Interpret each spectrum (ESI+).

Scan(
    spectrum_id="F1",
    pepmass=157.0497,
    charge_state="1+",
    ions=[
    (53.039, 5, "C4H5+"),
    (55.018, 7, "C3H3O+"),
    (55.055, 9, "C4H7+"),
    (56.965, 5),
    (65.039, 13, "C5H5+ loss of C2H4O4"),
    (67.055, 28, "C5H7+ loss of C2H2O4"),
    (69.034, 2),
    (77.039, 6, "C6H5+ loss of CH4O4"),
    (83.049, 49, "C5H7O+ loss of C2H2O3"),
    (85.029, 6, "C4H5O2+ loss of C3H4O2"),
    (93.034, 13, "C6H5O+ loss of CH2O2 + H2O"),
    (95.049, 100, "C6H7O+ loss of CH2O3"),
    (105.045, 12),
    (111.044, 40, "C6H7O2+ loss of CH2O2"),
    (111.092, 51),
    (121.029, 8, "C7H5O2+ loss of 2 H2O"),
    (139.039, 12, "C7H7O3+ loss of H2O")
]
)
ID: The ion is C7H9O4+. May be an in-source fragment. Confidence 1.00. Retention time: 89 s.

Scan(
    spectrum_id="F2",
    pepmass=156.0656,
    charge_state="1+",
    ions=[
    (51.902, 4),
    (52.069, 5),
    (110.060, 23, "C6H8NO+ loss of CH2O2"),
    (111.978, 5),
    (124.166, 5),
    (128.034, 6, "C5H6NO3+ loss of C2H4"),
    (138.055, 100, "C7H8NO2+ loss of H2O"),
    (156.066, 88, "precursor")
]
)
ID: The ion is C7H10NO3+. Confidence 1.00. Retention time: 93 s.

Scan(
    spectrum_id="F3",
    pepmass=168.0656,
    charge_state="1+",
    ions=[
    (69.893, 6),
    (71.098, 4),
    (73.938, 5),
    (112.040, 69, "C5H6NO2+ loss of C3H4O"),
    (140.034, 100, "C6H6NO3+ loss of C2H4"),
    (168.066, 82, "precursor")
]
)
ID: C8H10NO3+; most likely C8H9NO3 as [M+H]+. No structure assigned. Confidence 0.97. Retention time: 139 s.
Candidates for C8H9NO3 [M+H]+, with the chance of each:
  6-ethoxynicotinic acid, CCOc1ccc(C(=O)O)cn1: 0.35
  2-ethoxypyridine-4-carboxylic acid, CCOc1cc(C(=O)O)ccn1: 0.04
  none of these: 0.61

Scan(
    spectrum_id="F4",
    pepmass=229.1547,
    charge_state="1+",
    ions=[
    (58.065, 3, "C3H8N+"),
    (59.074, 1),
    (60.081, 5, "C3H10N+"),
    (70.065, 24, "C4H8N+"),
    (84.960, 5),
    (94.950, 1),
    (95.981, 1),
    (124.076, 2, "C7H10NO+"),
    (142.087, 15, "C7H12NO2+ loss of C4H9NO"),
    (210.951, 1),
    (229.155, 100, "precursor")
]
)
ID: The ion is C11H21N2O3+. Confidence 0.99. Retention time: 170 s.
Candidates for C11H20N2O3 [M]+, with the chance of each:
  Tmap, CC(C(=O)N1CCCC1C(=O)[O-])[N+](C)(C)C: 0.30
  none of these: 0.70

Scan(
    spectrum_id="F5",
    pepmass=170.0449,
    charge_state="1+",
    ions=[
    (55.935, 3),
    (65.882, 1),
    (68.050, 2, "C4H6N+"),
    (80.050, 2, "C5H6N+ loss of C2H2O4"),
    (81.034, 1),
    (92.050, 1, "C6H6N+ loss of CH2O4"),
    (93.057, 4),
    (96.045, 22, "C5H6NO+ loss of C2H2O3"),
    (114.055, 1, "C5H8NO2+ loss of C2O2"),
    (124.011, 1),
    (124.039, 17, "C6H6NO2+ loss of CH2O2"),
    (125.015, 3),
    (125.047, 1),
    (128.849, 1),
    (128.951, 10),
    (129.020, 1),
    (142.050, 3, "C6H8NO3+ loss of CO"),
    (143.164, 1),
    (146.962, 11),
    (146.982, 1),
    (152.035, 9, "C7H6NO3+ loss of H2O"),
    (170.045, 100, "precursor")
]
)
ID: C7H8NO4+; most likely C7H7NO4 as [M+H]+. No structure assigned. Confidence 0.95. Retention time: 195 s.
Candidates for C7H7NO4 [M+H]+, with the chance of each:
  5-amino-2,3-dihydroxybenzoic acid, Nc1cc(O)c(O)c(C(=O)O)c1: 0.11
  4-amino-2,5-dihydroxybenzoic acid, Nc1cc(O)c(C(=O)O)cc1O: 0.06
  3,5-Dihydroxyanthranilic acid, Nc1c(O)cc(O)cc1C(=O)O: 0.04
  none of these: 0.79

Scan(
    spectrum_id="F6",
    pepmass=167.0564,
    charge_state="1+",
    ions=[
    (55.029, 2, "C2H3N2+"),
    (69.045, 2),
    (84.960, 22),
    (96.056, 2, "C4H6N3+ loss of C2HNO2"),
    (102.970, 3),
    (124.051, 51, "C5H6N3O+ loss of HNCO"),
    (142.061, 12),
    (150.030, 7, "C6H4N3O2+ loss of NH3"),
    (167.057, 100, "precursor")
]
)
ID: C6H7N4O2+; most likely C6H6N4O2 as [M+H]+. No structure assigned. Likely class: Imidazopyrimidines. Confidence 1.00. Retention time: 268 s.
Candidates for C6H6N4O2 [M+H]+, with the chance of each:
  7-methylxanthine, Cn1cnc2nc(O)nc(O)c21: 0.26
  8-Methylxanthine, Cc1nc2[nH]c(=O)[nH]c(=O)c2[nH]1: 0.09
  9-Methylxanthine, Cn1cnc2c(=O)[nH]c(=O)[nH]c21: 0.05
  5-amino-3-methylimidazo[4,5-d][1,3]oxazin-7-one, Cn1cnc2c(=O)oc(N)nc21: 0.03
  none of these: 0.57

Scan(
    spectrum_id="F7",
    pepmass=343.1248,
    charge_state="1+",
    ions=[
    (124.051, 21, "C5H6N3O+"),
    (138.066, 4),
    (142.062, 9, "C5H8N3O2+"),
    (181.072, 100, "C7H9N4O2+"),
    (223.084, 5, "C9H11N4O3+"),
    (247.083, 4),
    (343.125, 18, "precursor")
]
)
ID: C13H19N4O7+; most likely C13H18N4O7 as [M+H]+. No structure assigned. Confidence 0.98. Retention time: 307 s.
Candidates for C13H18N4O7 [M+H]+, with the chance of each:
  Cn1c(=O)c2c(ncn2C2OC(CO)C(O)C(O)C2O)n(C)c1=O: 0.09
  Cn1c(=O)c2ncn(C3OC(C(O)CO)C(O)C3O)c2n(C)c1=O: 0.05
  Cn1cnc2c1c(=O)n(C1OC(CO)C(O)C(O)C1O)c(=O)n2C (in silico): 0.04
  none of these: 0.82

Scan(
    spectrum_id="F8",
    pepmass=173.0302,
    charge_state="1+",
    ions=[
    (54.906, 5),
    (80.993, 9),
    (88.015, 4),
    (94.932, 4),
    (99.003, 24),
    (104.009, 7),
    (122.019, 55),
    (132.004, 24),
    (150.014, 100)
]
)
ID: Unassigned. Retention time: 327 s.

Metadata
Sample origin: Camellia sinensis
Acquired on: Thermo Q-Exactive Focus
Study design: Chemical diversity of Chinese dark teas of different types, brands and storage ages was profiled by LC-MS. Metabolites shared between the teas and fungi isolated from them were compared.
This injection: treatment: Pu-erh tea; material: dark tea leaves; factory: China Tuhsu Yunnan Tea Imp.&Exp. Co. Ltd Kunming Tea Factory; time: 3 years storage
Study: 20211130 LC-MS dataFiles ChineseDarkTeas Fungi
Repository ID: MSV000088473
